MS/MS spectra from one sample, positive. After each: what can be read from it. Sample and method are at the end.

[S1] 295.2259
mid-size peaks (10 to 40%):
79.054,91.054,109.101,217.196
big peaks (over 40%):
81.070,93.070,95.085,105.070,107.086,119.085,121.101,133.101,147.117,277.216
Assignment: Composition C18H31O3+; not identified further. It comes off at 33 s.
Fragment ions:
79.054: C6H7+
81.070: C6H9+
91.054: C7H7+
93.070: C7H9+
95.085: C7H11+
105.070: C8H9+
107.086: C8H11+
109.101: C8H13+
119.085: C9H11+
121.101: C9H13+
133.101: C10H13+
147.117: C11H15+
217.196: C16H25+ loss of C2H6O3
277.216: C18H29O2+ loss of H2O

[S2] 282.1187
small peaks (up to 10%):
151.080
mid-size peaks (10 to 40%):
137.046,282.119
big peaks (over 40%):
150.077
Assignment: Composition C11H16N5O4+; not identified further. Class: Purine nucleosides. It comes off at 55 s.
Fragment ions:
137.046: C5H5N4O+
150.077: C6H8N5+
282.119: precursor

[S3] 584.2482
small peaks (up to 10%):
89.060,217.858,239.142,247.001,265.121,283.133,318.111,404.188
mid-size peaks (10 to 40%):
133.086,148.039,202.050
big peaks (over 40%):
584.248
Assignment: Tentative: Pyripyropene A (C31H37NO10, [M+H]+), C(OC(C)=O)C1(C)C(OC(C)=O)CCC2(C)C1CC(OC(C)=O)C1(C)Oc3cc(-c4cccnc4)oc(=O)c3C(O)C21, or a close isomer. (Lipids and lipid-like molecules / Steroids and steroid derivatives). It comes off at 34 s.
Fragment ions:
148.039: C8H6NO2+
202.050: C11H8NO3+
283.133: C18H19O3+
584.248: precursor

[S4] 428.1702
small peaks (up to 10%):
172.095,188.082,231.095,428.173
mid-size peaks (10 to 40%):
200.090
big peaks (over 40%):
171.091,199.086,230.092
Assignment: Likely formula C24H21N5O3 ([M+H]+, ion C24H22N5O3+). Class: Diazanaphthalenes. It comes off at 35 s.
Fragment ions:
171.091: C11H11N2+
188.082: C10H10N3O+
199.086: C12H11N2O+
230.092: C12H12N3O2+
428.173: precursor

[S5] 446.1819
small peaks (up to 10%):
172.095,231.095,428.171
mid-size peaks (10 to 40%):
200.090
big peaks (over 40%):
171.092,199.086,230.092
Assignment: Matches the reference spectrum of Fumiquinazoline a. Formula C24H23N5O4, ion [M+H]+, structure CC1NC2N(C1=O)c1ccccc1C2(O)CC1C(=O)NC(C)c2nc3ccccc3c(=O)n21. It comes off at 35 s.
Fragment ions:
171.092: C11H11N2+
199.086: C12H11N2O+
230.092: C12H12N3O2+
428.171: C24H22N5O3+ loss of H2O

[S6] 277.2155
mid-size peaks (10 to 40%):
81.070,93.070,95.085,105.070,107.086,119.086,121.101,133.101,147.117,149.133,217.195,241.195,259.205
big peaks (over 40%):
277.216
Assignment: Composition C18H29O2+; not identified further. Class: Fatty Acyls. It comes off at 33 s.
Fragment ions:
81.070: C6H9+
93.070: C7H9+
95.085: C7H11+
105.070: C8H9+
107.086: C8H11+
119.086: C9H11+
121.101: C9H13+
133.101: C10H13+
147.117: C11H15+
149.133: C11H17+
217.195: C16H25+ loss of C2H4O2
241.195: C18H25+ loss of 2 H2O
259.205: C18H27O+ loss of H2O
277.216: precursor

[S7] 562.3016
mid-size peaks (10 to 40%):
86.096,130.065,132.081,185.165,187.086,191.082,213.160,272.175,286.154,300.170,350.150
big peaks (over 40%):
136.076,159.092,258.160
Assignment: Likely formula C31H39N5O5 ([M+H]+, ion C31H40N5O5+). Class: Carboxylic acids and derivatives. It comes off at 37 s.
Fragment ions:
86.096: C5H12N+
130.065: C9H8N+
132.081: C9H10N+
136.076: C8H10NO+
159.092: C10H11N2+
185.165: C10H21N2O+
187.086: C11H11N2O+
191.082: C10H11N2O2+
213.160: C11H21N2O2+
258.160: C15H20N3O+
272.175: C16H22N3O+
300.170: C17H22N3O2+
350.150: C20H20N3O3+

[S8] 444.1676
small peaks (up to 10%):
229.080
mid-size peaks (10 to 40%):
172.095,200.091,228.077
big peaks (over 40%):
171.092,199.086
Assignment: Formula C24H21N5O4, ion [M+H]+. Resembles BRD-K35234321-001-01-9 (CC1C(=O)N2c3ccccc3C3(O)CC4C(=O)NC(C)(c5nc6ccccc6c(=O)n54)N1C23) but not peak for peak; possibly an isomer. Belongs to Organoheterocyclic compounds / Diazanaphthalenes. It comes off at 40 s.
Fragment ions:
171.092: C11H11N2+
199.086: C12H11N2O+
228.077: C12H10N3O2+

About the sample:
Species: Homo sapiens
Acquired on: Q Exactive
Study design: Sputum methanol extracts from cystic fibrosis patients treated with tobramycin were analysed by HILIC LC-MS/MS to detect tobramycin and its metabolites. Some patients had Aspergillus reads in oxygen experiments and others did not. Each patient has five replicate injections.
Material: sputum
Method: HILIC positive DDA Q Exactive
Treatment: tobramycin
Aspergillus reads: present
Clinical group: cystic fibrosis
Extract: methanol, then water/methanol 4:1
Study: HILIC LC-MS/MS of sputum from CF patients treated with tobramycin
Keywords: Cystic fibrosis, HILIC, Sputum
